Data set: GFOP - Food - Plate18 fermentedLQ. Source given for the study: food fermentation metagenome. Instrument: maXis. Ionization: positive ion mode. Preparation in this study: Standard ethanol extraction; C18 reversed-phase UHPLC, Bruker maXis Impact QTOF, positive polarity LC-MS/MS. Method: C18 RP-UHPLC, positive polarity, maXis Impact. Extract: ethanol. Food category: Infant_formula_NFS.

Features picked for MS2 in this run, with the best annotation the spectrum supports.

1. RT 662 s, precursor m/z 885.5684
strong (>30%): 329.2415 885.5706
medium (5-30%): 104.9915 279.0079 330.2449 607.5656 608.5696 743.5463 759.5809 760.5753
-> Not annotated.

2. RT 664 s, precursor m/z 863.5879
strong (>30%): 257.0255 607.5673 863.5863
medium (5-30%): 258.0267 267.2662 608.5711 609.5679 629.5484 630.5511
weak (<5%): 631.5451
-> Ion C47H84NaO12+, likely [M+Na]+ of C47H84O12; structure open. Class: Carboxylic acids and derivatives. (p = 0.93).
Candidates for C47H84O12 [M+Na]+, with the chance of each: CCCCCCCCCCCCCCCCCC(=O)OCC(COC(=O)C(OC(C)=O)C(OC(C)=O)C(=O)O)OC(=O)CCCCCCCCCCCCCCCCC (0.33) | CCCCCCCCCCCCCCCCCC(=O)OCC(COC(=O)CCCCCCCCCCCCCCCCC)OC(=O)C(OC(C)=O)C(OC(C)=O)C(=O)O (0.17) | something else (0.50)
Annotated peaks: m/z 257.0255 C8H10NaO8+ | m/z 863.5863 C47H84NaO12+ precursor

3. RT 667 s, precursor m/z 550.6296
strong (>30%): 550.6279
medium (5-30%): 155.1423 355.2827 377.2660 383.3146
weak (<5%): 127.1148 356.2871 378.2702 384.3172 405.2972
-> Unknown.

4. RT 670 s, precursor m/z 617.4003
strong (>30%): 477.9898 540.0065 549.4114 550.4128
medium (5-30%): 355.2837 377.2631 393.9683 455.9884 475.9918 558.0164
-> No annotation.

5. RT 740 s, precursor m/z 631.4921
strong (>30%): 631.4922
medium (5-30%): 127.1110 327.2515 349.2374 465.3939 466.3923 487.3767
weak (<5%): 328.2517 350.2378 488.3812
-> Best ion formula, uncertain: C37H68NaO6+.
Annotated peaks: m/z 127.1110 C8H15O+ | m/z 349.2374 C21H33O4+ | m/z 487.3767 C29H52NaO4+ | m/z 631.4922 C37H68NaO6+ precursor
